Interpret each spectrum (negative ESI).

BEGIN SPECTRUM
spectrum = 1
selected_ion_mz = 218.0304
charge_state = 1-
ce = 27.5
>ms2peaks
57.0345,10.60 [C3H5O- loss of C4H3NO6] 59.0138,15.20 [C2H3O2- loss of C5H5NO5]
71.0138,35.60 [C3H3O2- loss of C4H5NO5] 72.9931,32.30 [C2HO3- loss of C5H7NO4]
83.0139,15.91 [C4H3O2- loss of C3H5NO5] 85.0295,55.32 [C4H5O2- loss of C3H3NO5]
87.0088,37.01 [C3H3O3- loss of C4H5NO4] 97.0296,13.79 [C5H5O2- loss of C2H3NO5]
112.0041,49.29 [C4H2NO3- loss of C3H6O4] 112.0406,11.80 [C5H6NO2- loss of C2H2O5]
113.0245,27.71 [C5H5O3- loss of C2H3NO4] 125.0245,27.71 [C6H5O3- loss of CH3NO4]
128.0354,18.99 [C5H6NO3- loss of C2H2O4] 129.0196,17.50 [C5H5O4- loss of C2H3NO3]
156.0303,17.00 [C6H6NO4- loss of CH2O3] 174.0406,11.90 [C6H8NO5- loss of CO2]
187.0248,10.70 218.0305,100.00 [C7H8NO7- precursor]
END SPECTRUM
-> The ion is C7H8NO7-.

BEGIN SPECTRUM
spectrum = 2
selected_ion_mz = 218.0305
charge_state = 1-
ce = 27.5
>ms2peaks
59.0138,16.10 [C2H3O2- loss of C5H5NO5] 71.0138,34.69 [C3H3O2- loss of C4H5NO5]
72.9930,27.91 [C2HO3- loss of C5H7NO4] 83.0138,13.70 [C4H3O2- loss of C3H5NO5]
85.0295,56.01 [C4H5O2- loss of C3H3NO5] 87.0088,42.50 [C3H3O3- loss of C4H5NO4]
96.0455,15.70 [C5H6NO- loss of C2H2O6] 97.0294,11.00 [C5H5O2- loss of C2H3NO5]
112.0040,42.21 [C4H2NO3- loss of C3H6O4] 112.0404,13.70 [C5H6NO2- loss of C2H2O5]
113.0245,26.49 [C5H5O3- loss of C2H3NO4] 125.0245,22.09 [C6H5O3- loss of CH3NO4]
128.0354,20.90 [C5H6NO3- loss of C2H2O4] 129.0194,23.10 [C5H5O4- loss of C2H3NO3]
146.0462,11.70 [C5H8NO4- loss of C2O3] 156.0304,15.91 [C6H6NO4- loss of CH2O3]
174.0406,11.70 [C6H8NO5- loss of CO2] 218.0304,100.00 [C7H8NO7- precursor]
END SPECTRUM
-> The ion is C7H8NO7-.

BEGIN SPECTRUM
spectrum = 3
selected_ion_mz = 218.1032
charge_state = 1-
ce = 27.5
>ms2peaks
71.0138,10.80 [C3H3O2- loss of C6H13NO3] 71.0502,19.70 [C4H7O- (*C(C)(C)CO)]
88.0404,100.00 [C3H6NO2- loss of C6H10O3] 99.0453,6.60 [C5H7O2- loss of C4H9NO3]
125.0244,4.10 146.0823,46.61 [C6H12NO3- (*NC(=O)C(O)C(C)(C)CO)]
177.0556,5.80 218.1032,20.50 [C9H16NO5- precursor]
END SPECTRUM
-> pantothenic acid, C9H17NO5, [M-H]-, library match (level 2). SMILES CC(C)(CO)C(O)C(=O)NCCC(=O)O Isomers are not excluded. Belongs to Organic oxygen compounds / Organooxygen compounds.

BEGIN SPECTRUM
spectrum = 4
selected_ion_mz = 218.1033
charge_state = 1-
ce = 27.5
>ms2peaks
71.0138,11.40 [C3H3O2- loss of C6H13NO3] 71.0502,19.80 [C4H7O- (*C(C)(C)CO)]
88.0404,100.00 [C3H6NO2- loss of C6H10O3] 99.0451,7.10 [C5H7O2- loss of C4H9NO3]
116.0716,3.30 [C5H10NO2- loss of C4H6O3] 125.0245,4.30
146.0823,52.78 [C6H12NO3- (*NC(=O)C(O)C(C)(C)CO)] 218.1031,24.00 [C9H16NO5- precursor]
END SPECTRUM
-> Putatively pantothenic acid (C9H17NO5, [M-H]-): CC(C)(CO)C(O)C(=O)NCCC(=O)O Stereochemistry is not determined.

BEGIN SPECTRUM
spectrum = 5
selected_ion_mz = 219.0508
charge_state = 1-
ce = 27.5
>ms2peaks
59.0138,10.10 [C2H3O2- loss of C6H8O5] 81.0345,30.20 [C5H5O- loss of C3H6O6]
83.0139,35.11 [C4H3O2- loss of C4H8O5] 85.0295,12.00 [C4H5O2- loss of C4H6O5]
87.0451,9.30 [C4H7O2- loss of C4H4O5] 97.0295,37.30 [C5H5O2- loss of C3H6O5]
99.0452,32.69 [C5H7O2- loss of C3H4O5] 115.0401,9.10 [C5H7O3- loss of C3H4O4]
125.0245,100.00 [C6H5O3- loss of C2H6O4] 127.0038,12.30 [C5H3O4- loss of C3H8O3]
143.0350,14.60 [C6H7O4- loss of C2H4O3] 144.0457,7.00
157.0509,9.20 [C7H9O4- loss of CH2O3] 157.0771,15.80
159.0299,40.99 [C6H7O5- loss of C2H4O2] 187.0247,34.50 [C7H7O6- loss of CH4O]
201.0403,28.71 [C8H9O6- loss of H2O] 219.0492,17.20 [C8H11O7- precursor]
END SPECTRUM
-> The ion is C8H11O7-. Class: Carboxylic acids and derivatives.

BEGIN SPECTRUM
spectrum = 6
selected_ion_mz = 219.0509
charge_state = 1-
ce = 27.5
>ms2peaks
59.0137,3.50 81.0345,26.39 [C5H5O- loss of C3H6O6]
83.0139,40.50 [C4H3O2- loss of C4H8O5] 85.0297,3.10
87.0452,4.50 [C4H7O2- loss of C4H4O5] 88.0402,5.70
97.0295,38.31 [C5H5O2- loss of C3H6O5] 99.0451,28.59 [C5H7O2- loss of C3H4O5]
115.0401,7.10 [C5H7O3- loss of C3H4O4] 125.0245,100.00 [C6H5O3- loss of C2H6O4]
127.0039,10.30 [C5H3O4- loss of C3H8O3] 143.0348,17.20 [C6H7O4- loss of C2H4O3]
157.0503,5.60 [C7H9O4- loss of CH2O3] 159.0299,35.01 [C6H7O5- loss of C2H4O2]
187.0248,32.59 [C7H7O6- loss of CH4O] 219.0472,9.00
END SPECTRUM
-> The ion is C8H11O7-.

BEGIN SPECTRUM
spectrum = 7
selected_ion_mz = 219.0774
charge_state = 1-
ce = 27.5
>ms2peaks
59.0138,7.10 [C2H3O2- loss of C9H8N2O] 81.0345,13.50 [C5H5O- loss of C6H6N2O2]
83.0138,17.90 [C4H3O2- loss of C7H8N2O] 85.0296,3.70
97.0295,16.10 [C5H5O2- loss of C6H6N2O] 99.0451,14.29 [C5H7O2- loss of C6H4N2O]
115.0401,5.00 [C5H7O3- loss of C6H4N2] 125.0244,45.51 [C6H5O3- loss of C5H6N2]
127.0040,4.40 143.0349,7.10
157.0508,3.30 157.0770,100.00 [C10H9N2- loss of CH2O3]
158.0807,4.40 159.0298,16.20
187.0248,16.30 201.0661,3.20
219.0776,8.70 [C11H11N2O3- precursor]
END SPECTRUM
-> C11H11N2O3-; most likely C11H12N2O3 as [M-H]-. No structure assigned.

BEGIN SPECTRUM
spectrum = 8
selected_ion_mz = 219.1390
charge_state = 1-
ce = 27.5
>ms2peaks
61.9883,21.50 81.0346,8.60 [C5H5O- loss of C9H14O]
95.0502,6.70 [C6H7O- loss of C8H12O] 113.0608,3.20
157.0667,4.70 [C11H9O- loss of C3H10O] 159.1179,19.60 [C12H15- loss of C2H4O2]
169.1023,4.60 [C13H13- loss of CH6O2] 171.0816,8.00 [C12H11O- loss of C2H8O]
172.0897,5.40 172.8835,3.40
185.0975,5.80 [C13H13O- loss of CH6O] 187.1128,100.00 [C13H15O- loss of CH4O]
188.1163,5.10 219.1395,35.50 [C14H19O2- precursor]
END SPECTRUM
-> The ion is C14H19O2-.

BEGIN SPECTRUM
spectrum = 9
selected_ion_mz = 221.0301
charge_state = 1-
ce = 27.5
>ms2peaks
55.0187,6.20 [C3H3O- loss of C4H6O7] 57.0345,6.20 [C3H5O- loss of C4H4O7]
59.0138,35.60 [C2H3O2- loss of C5H6O6] 71.0138,10.60 [C3H3O2- loss of C4H6O6]
72.9931,27.39 [C2HO3- loss of C5H8O5] 73.0295,28.91 [C3H5O2- loss of C4H4O6]
75.0087,7.80 [C2H3O3- loss of C5H6O5] 81.0346,6.10 [C5H5O- loss of C2H4O7]
83.0138,58.89 [C4H3O2- loss of C3H6O6] 85.0295,13.70 [C4H5O2- loss of C3H4O6]
87.0088,6.10 [C3H3O3- loss of C4H6O5] 99.0088,14.79 [C4H3O3- loss of C3H6O5]
99.0452,6.20 [C5H7O2- loss of C2H2O6] 103.0036,15.91 [C3H3O4- loss of C4H6O4]
127.0037,100.00 [C5H3O4- loss of C2H6O4] 129.0193,8.30 [C5H5O4- loss of C2H4O4]
131.0351,6.30 [C5H7O4- loss of C2H2O4] 189.0040,37.99 [C6H5O7- loss of CH4O]
END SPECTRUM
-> C7H9O8-; most likely C7H10O8 as [M-H]-. No structure assigned.

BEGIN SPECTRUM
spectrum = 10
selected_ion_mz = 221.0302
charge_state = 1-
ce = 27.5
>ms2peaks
59.0138,100.00 [C2H3O2- loss of C5H6O6] 60.9931,9.40 [CHO3- loss of C6H8O5]
71.0138,16.50 [C3H3O2- loss of C4H6O6] 72.9931,87.01 [C2HO3- loss of C5H8O5]
73.0295,26.20 [C3H5O2- loss of C4H4O6] 75.0087,18.51 [C2H3O3- loss of C5H6O5]
81.0346,8.20 [C5H5O- loss of C2H4O7] 83.0139,45.29 [C4H3O2- loss of C3H6O6]
85.0297,18.99 [C4H5O2- loss of C3H4O6] 89.0245,12.40 [C3H5O3- loss of C4H4O5]
99.0088,10.10 [C4H3O3- loss of C3H6O5] 99.0451,10.00 [C5H7O2- loss of C2H2O6]
103.0036,14.10 [C3H3O4- loss of C4H6O4] 115.0037,7.40 [C4H3O4- loss of C3H6O4]
127.0039,76.51 [C5H3O4- loss of C2H6O4] 133.0144,19.40 [C4H5O5- loss of C3H4O3]
161.0453,12.81 189.0040,34.50 [C6H5O7- loss of CH4O]
END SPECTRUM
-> C7H9O8-; most likely C7H10O8 as [M-H]-. No structure assigned.

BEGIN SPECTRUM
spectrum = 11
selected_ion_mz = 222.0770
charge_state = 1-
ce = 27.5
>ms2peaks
59.0138,5.20 [C2H3O2- loss of C9H9NO2] 74.0247,100.00 [C2H4NO2- loss of C9H8O2]
80.9652,3.20 85.0295,3.80
86.0247,21.80 [C3H4NO2- loss of C8H8O2] 91.0553,3.50
132.0818,10.80 [C9H10N- loss of C2H2O4] 147.0451,64.31 [C9H7O2- loss of C2H5NO2]
149.0608,9.30 [C9H9O2- loss of C2H3NO2] 160.0766,3.50
164.0717,3.10 176.0715,4.50 [C10H10NO2- loss of CH2O2]
178.0872,28.49 [C10H12NO2- loss of CO2] 180.0667,3.70
222.0771,70.51 [C11H12NO4- precursor]
END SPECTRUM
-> The ion is C11H12NO4-. Class: Carboxylic acids and derivatives.

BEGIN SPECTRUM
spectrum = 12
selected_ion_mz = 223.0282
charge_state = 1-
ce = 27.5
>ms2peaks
59.0137,0.60 59.9673,1.20
61.9882,2.40 74.9907,18.30 [C2H3OS- loss of C5H8O5]
75.9621,0.70 93.0013,6.10 [C2H5O2S- loss of C5H6O4]
149.0095,12.81 [C4H5O6- loss of C3H6S] 150.9888,1.10
193.0140,0.60 206.9967,5.60 [C6H7O6S- loss of CH4]
208.0375,1.00 223.0281,100.00 [C7H11O6S- precursor]
END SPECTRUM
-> The ion is best explained as C7H11O6S-.

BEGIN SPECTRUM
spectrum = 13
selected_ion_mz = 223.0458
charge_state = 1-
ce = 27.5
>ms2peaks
57.0345,14.70 [C3H5O- loss of C4H6O7] 59.0139,16.10 [C2H3O2- loss of C5H8O6]
71.0138,31.59 [C3H3O2- loss of C4H8O6] 72.9931,40.41 [C2HO3- loss of C5H10O5]
75.0087,15.10 [C2H3O3- loss of C5H8O5] 81.0344,12.70 [C5H5O- loss of C2H6O7]
83.0138,12.81 [C4H3O2- loss of C3H8O6] 84.0217,31.40
85.0295,100.00 [C4H5O2- loss of C3H6O6] 99.0087,13.79 [C4H3O3- loss of C3H8O5]
99.0452,16.39 [C5H7O2- loss of C2H4O6] 111.0088,24.69 [C5H3O3- loss of C2H8O5]
125.0244,33.20 [C6H5O3- loss of CH6O5] 129.0194,50.49 [C5H5O4- loss of C2H6O4]
143.0352,11.80 [C6H7O4- loss of CH4O4] 147.0300,21.40 [C5H7O5- loss of C2H4O3]
205.0354,45.90 [C7H9O7- loss of H2O] 223.0457,74.32 [C7H11O8- precursor]
END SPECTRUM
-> C7H11O8-; most likely C7H12O8 as [M-H]-. No structure assigned. Class: Organooxygen compounds.
Possible structures for C7H12O8 [M-H]- (probability): 40% 2,3,5-trihydroxy-4-methoxyhexanedioic acid, COC(C(O)C(=O)O)C(O)C(O)C(=O)O; 5% 2,3,5,6-tetrahydroxyheptanedioic acid, O=C(O)C(O)C(O)CC(O)C(O)C(=O)O; 4% 2,3,4,5-tetrahydroxy-3-methylhexanedioic acid, CC(O)(C(O)C(=O)O)C(O)C(O)C(=O)O; 3% 2,3,4,5-tetrahydroxy-2-methylhexanedioic acid, CC(O)(C(=O)O)C(O)C(O)C(O)C(=O)O; 48% not listed

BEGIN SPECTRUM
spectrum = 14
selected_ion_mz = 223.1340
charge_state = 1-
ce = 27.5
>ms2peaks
57.0345,8.10 [C3H5O- loss of C10H14O2] 59.0137,3.90 [C2H3O2- loss of C11H16O]
83.0502,54.88 [C5H7O- loss of C8H12O2] 96.9602,4.80
97.0659,43.41 [C6H9O- loss of C7H10O2] 107.0503,2.40
121.0659,4.20 [C8H9O- loss of C5H10O2] 137.0972,6.60 [C9H13O- loss of C4H6O2]
147.0816,5.00 [C10H11O- loss of C3H8O2] 163.1129,77.29 [C11H15O- loss of C2H4O2]
164.1167,3.00 179.1441,38.79 [C12H19O- loss of CO2]
223.1339,100.00 [C13H19O3- precursor]
END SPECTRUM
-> The ion is C13H19O3-.

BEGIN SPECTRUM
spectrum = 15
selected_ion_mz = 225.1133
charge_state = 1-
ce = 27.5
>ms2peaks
95.0503,5.00 [C6H7O- loss of C6H10O3] 96.9602,21.50
107.0504,7.80 [C7H7O- loss of C5H10O3] 109.0660,3.80
111.0452,14.90 [C6H7O2- loss of C6H10O2] 123.0453,5.50 [C7H7O2- loss of C5H10O2]
124.0531,5.10 125.0608,31.40 [C7H9O2- loss of C5H8O2]
138.0686,21.20 [C8H10O2-•] 139.0771,6.50 [C8H11O2- loss of C4H6O2]
153.0921,29.30 [C9H13O2- loss of C3H4O2] 163.1129,100.00 [C11H15O- loss of CH2O3]
164.1166,5.00 167.0349,3.90
181.1235,11.10 [C11H17O2- loss of CO2] 195.0305,4.50
207.1025,11.50 [C12H15O3- loss of H2O] 225.1130,64.50 [C12H17O4- precursor]
END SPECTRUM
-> C12H17O4-; most likely C12H18O4 as [M-H]-. No structure assigned.

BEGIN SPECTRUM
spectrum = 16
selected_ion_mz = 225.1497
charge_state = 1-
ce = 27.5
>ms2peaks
59.0138,100.00 [C2H3O2- loss of C11H18O] 181.1233,4.10 [C11H17O2- loss of C2H4O]
225.1496,18.51 [C13H21O3- precursor]
END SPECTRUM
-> C13H21O3-; most likely C13H22O3 as [M-H]-. No structure assigned.

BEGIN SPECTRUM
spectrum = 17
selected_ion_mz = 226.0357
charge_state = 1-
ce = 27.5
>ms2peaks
67.0189,19.90 [C4H3O- loss of C5H5NO5] 71.0139,25.81 [C3H3O2- loss of C6H5NO4]
93.0343,3.50 99.0088,12.20 [C4H3O3- loss of C5H5NO3]
110.0248,100.00 [C5H4NO2- loss of C4H4O4] 111.0089,29.59 [C5H3O3- loss of C4H5NO3]
112.9881,19.10 [C4HO4- loss of C5H7NO2] 115.0038,42.50 [C4H3O4- loss of C5H5NO2]
129.0194,4.30 [C5H5O4- loss of C4H3NO2] 138.0560,3.60
164.0356,8.00 [C8H6NO3- loss of CH2O3] 173.0090,6.30 [C6H5O6- loss of C3H3N]
182.0458,56.59 [C8H8NO4- loss of CO2] 208.0251,5.50 [C9H6NO5- loss of H2O]
226.0358,47.71 [C9H8NO6- precursor]
END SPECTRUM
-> The ion is C9H8NO6-. Class: Carboxylic acids and derivatives.

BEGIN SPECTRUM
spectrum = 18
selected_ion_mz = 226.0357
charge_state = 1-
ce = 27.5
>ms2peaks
67.0188,17.40 [C4H3O- loss of C5H5NO5] 71.0138,23.71 [C3H3O2- loss of C6H5NO4]
85.0295,6.70 [C4H5O2- loss of C5H3NO4] 94.0298,6.40 [C5H4NO- loss of C4H4O5]
97.0659,8.90 110.0248,100.00 [C5H4NO2- loss of C4H4O4]
111.0088,18.40 [C5H3O3- loss of C4H5NO3] 115.0037,38.79 [C4H3O4- loss of C5H5NO2]
123.0454,6.50 [C7H7O2- loss of C2HNO4] 129.0191,5.60 [C5H5O4- loss of C4H3NO2]
138.0560,9.20 [C7H8NO2- loss of C2O4] 139.0764,34.01
149.0611,9.90 164.0353,8.70 [C8H6NO3- loss of CH2O3]
167.0715,27.00 182.0457,61.72 [C8H8NO4- loss of CO2]
208.0245,7.40 [C9H6NO5- loss of H2O] 226.0354,46.51 [C9H8NO6- precursor]
END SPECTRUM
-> C9H8NO6-; most likely C9H9NO6 as [M-H]-. No structure assigned.
Possible structures for C9H9NO6 [M-H]- (probability): 18% 2-(furan-2-carbonylamino)butanedioic acid, O=C(O)CC(NC(=O)c1ccco1)C(=O)O (in silico); 82% not listed

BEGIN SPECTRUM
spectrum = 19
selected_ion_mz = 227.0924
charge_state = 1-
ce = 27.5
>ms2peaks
72.9931,100.00 [C2HO3- loss of C9H14O2] 75.0087,3.20
88.0406,4.40 151.0766,3.60
152.0844,3.50 165.0922,4.60 [C10H13O2- loss of CH2O3]
227.0926,33.01 [C11H15O5- precursor]
END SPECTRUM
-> C11H15O5-; most likely C11H16O5 as [M-H]-. No structure assigned.
Possible structures for C11H16O5 [M-H]- (probability): 15% CC1=CC(=O)CC(C)(C)C1(O)C(O)C(=O)O (in silico); 85% not listed

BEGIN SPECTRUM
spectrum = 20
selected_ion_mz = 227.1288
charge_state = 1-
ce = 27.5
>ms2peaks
165.1284,17.20 [C11H17O- loss of CH2O3] 183.1389,100.00 [C11H19O2- loss of CO2]
184.1421,5.40 227.1287,17.60 [C12H19O4- precursor]
END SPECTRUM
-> The ion is C12H19O4-. Class: Fatty Acyls.

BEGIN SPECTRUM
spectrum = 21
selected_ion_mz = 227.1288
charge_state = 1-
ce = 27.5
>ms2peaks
165.1284,19.10 [C11H17O- loss of CH2O3] 183.1389,100.00 [C11H19O2- loss of CO2]
184.1425,4.70 209.1181,3.50
227.1287,15.91 [C12H19O4- precursor]
END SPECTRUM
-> The ion is C12H19O4-. Class: Fatty Acyls.

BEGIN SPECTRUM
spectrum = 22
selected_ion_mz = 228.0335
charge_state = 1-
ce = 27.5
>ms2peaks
79.9574,35.79 80.9651,22.90 [HO3S- loss of C9H9NO]
106.9809,16.50 [C2H3O3S- loss of C7H7NO] 110.0250,1.50 [C5H4NO2- loss of C4H6O2S]
120.0455,6.70 [C7H6NO- loss of C2H4O3S] 162.0558,2.30 [C9H8NO2- loss of H2O2S]
164.0717,3.00 [C9H10NO2- loss of O2S] 228.0335,100.00 [C9H10NO4S- precursor]
END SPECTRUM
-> C9H10NO4S-; most likely C9H11NO4S as [M-H]-. No structure assigned.
Possible structures for C9H11NO4S [M-H]- (probability): 14% 2-benzamidoethanesulfonic acid, O=C(NCCS(=O)(=O)O)c1ccccc1; 86% not listed

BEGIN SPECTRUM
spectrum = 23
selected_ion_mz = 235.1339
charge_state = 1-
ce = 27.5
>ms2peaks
57.0345,4.30 [C3H5O- loss of C11H14O2] 85.0295,4.50 [C4H5O2- loss of C10H14O]
121.0662,3.20 121.1024,3.80
137.0973,13.00 [C9H13O- loss of C5H6O2] 147.0815,6.90 [C10H11O- loss of C4H8O2]
163.1129,100.00 [C11H15O- loss of C3H4O2] 164.1158,5.40
201.0921,11.00 [C13H13O2- loss of CH6O] 217.1233,42.80 [C14H17O2- loss of H2O]
218.1268,3.10 235.1338,70.02 [C14H19O3- precursor]
END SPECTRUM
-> The ion is C14H19O3-.

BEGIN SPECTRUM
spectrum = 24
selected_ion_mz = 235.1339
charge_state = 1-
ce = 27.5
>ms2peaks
57.0345,21.59 [C3H5O- loss of C11H14O2] 59.0138,16.39 [C2H3O2- loss of C12H16O]
73.0295,5.40 [C3H5O2- loss of C11H14O] 85.0296,9.70 [C4H5O2- loss of C10H14O]
99.0452,10.90 [C5H7O2- loss of C9H12O] 109.0660,4.10 [C7H9O- loss of C7H10O2]
121.0660,6.70 [C8H9O- loss of C6H10O2] 123.0815,4.40 [C8H11O- loss of C6H8O2]
135.0816,6.00 [C9H11O- loss of C5H8O2] 137.0973,16.30 [C9H13O- loss of C5H6O2]
149.0973,17.10 [C10H13O- loss of C4H6O2] 163.1128,59.81 [C11H15O- loss of C3H4O2]
177.0920,100.00 [C11H13O2- loss of C3H6O] 178.0954,4.70
191.1078,35.21 [C12H15O2- loss of C2H4O] 193.1224,7.00
217.1235,14.29 [C14H17O2- loss of H2O] 235.1337,27.81 [C14H19O3- precursor]
END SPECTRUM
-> The ion is C14H19O3-.

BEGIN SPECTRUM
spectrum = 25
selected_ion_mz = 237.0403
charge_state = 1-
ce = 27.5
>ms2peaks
71.0138,20.00 [C3H3O2- loss of C8H6O4] 115.0036,9.10 [C4H3O4- loss of C7H6O2]
121.0295,100.00 [C7H5O2- loss of C4H4O4]
END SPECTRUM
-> The ion is C11H9O6-. Class: Benzene and substituted derivatives.

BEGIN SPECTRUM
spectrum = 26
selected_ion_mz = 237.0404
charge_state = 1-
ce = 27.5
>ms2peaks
71.0138,20.00 [C3H3O2- loss of C8H6O4] 96.9602,3.90
115.0038,10.00 [C4H3O4- loss of C7H6O2] 121.0296,100.00 [C7H5O2- loss of C4H4O4]
END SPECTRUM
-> The ion is C11H9O6-. Class: Benzene and substituted derivatives.

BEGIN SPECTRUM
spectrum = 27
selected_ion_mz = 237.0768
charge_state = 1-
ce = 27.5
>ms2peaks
65.0032,2.70 67.0190,2.90
68.9980,2.60 71.0139,4.30 [C3H3O2- loss of C9H10O3]
72.9930,2.70 83.0139,4.20 [C4H3O2- loss of C8H10O3]
110.0010,4.20 111.0088,24.69 [C5H3O3- loss of C7H10O2]
124.0166,14.29 [C6H4O3-•] 127.0037,10.80 [C5H3O4- loss of C7H10O]
136.9880,19.60 139.0038,21.50
140.0116,41.31 [C6H4O4-•] 154.9988,4.30
168.0064,73.29 [C7H4O5-•] 207.0303,3.00 [C10H7O5- loss of C2H6]
222.0533,2.80 237.0768,100.00 [C12H13O5- precursor]
END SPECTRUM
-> C12H13O5-; most likely C12H14O5 as [M-H]-. No structure assigned. Class: Benzene and substituted derivatives.
Possible structures for C12H14O5 [M-H]- (probability): 33% 3-methylbut-2-enyl 3,4,5-trihydroxybenzoate, CC(C)=CCOC(=O)c1cc(O)c(O)c(O)c1; 67% not listed

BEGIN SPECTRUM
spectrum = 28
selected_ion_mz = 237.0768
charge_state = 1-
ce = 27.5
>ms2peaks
65.0032,2.70 67.0190,2.90
68.9980,2.60 71.0139,4.30 [C3H3O2- loss of C9H10O3]
72.9930,2.70 83.0139,4.20 [C4H3O2- loss of C8H10O3]
110.0010,4.20 111.0088,24.69 [C5H3O3- loss of C7H10O2]
124.0166,14.29 [C6H4O3-•] 127.0037,10.80 [C5H3O4- loss of C7H10O]
136.9880,19.60 139.0038,21.50
140.0116,41.31 [C6H4O4-•] 154.9988,4.30
168.0064,73.29 [C7H4O5-•] 207.0303,3.00 [C10H7O5- loss of C2H6]
222.0533,2.80 237.0768,100.00 [C12H13O5- precursor]
END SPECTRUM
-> C12H13O5-; most likely C12H14O5 as [M-H]-. No structure assigned.
Possible structures for C12H14O5 [M-H]- (probability): 33% 3-methylbut-2-enyl 3,4,5-trihydroxybenzoate, CC(C)=CCOC(=O)c1cc(O)c(O)c(O)c1; 67% not listed

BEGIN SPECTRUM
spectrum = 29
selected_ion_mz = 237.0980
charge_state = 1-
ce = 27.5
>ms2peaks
55.0187,9.60 [C3H3O- loss of C6H14O6] 57.0344,7.40 [C3H5O- loss of C6H12O6]
59.0138,91.80 [C2H3O2- loss of C7H14O5] 71.0138,100.00 [C3H3O2- loss of C6H14O5]
72.9930,7.20 [C2HO3- loss of C7H16O4] 73.0294,36.79 [C3H5O2- loss of C6H12O5]
75.0087,7.30 [C2H3O3- loss of C7H14O4] 83.0139,22.60 [C4H3O2- loss of C5H14O5]
85.0295,60.69 [C4H5O2- loss of C5H12O5] 87.0088,28.91 [C3H3O3- loss of C6H14O4]
89.0245,18.30 [C3H5O3- loss of C6H12O4] 99.0088,11.80 [C4H3O3- loss of C5H14O4]
101.0244,96.68 [C4H5O3- loss of C5H12O4] 113.0245,42.09 [C5H5O3- loss of C4H12O4]
120.9965,8.80 159.0295,9.30 [C6H7O5- loss of C3H10O2]
161.0455,34.40 [C6H9O5- loss of C3H8O2] 237.0977,23.80 [C9H17O7- precursor]
END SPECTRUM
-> The ion is C9H17O7-. Class: Organooxygen compounds.

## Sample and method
Study organism: Calliandra haematocephala
MS platform: Q Exactive
Study: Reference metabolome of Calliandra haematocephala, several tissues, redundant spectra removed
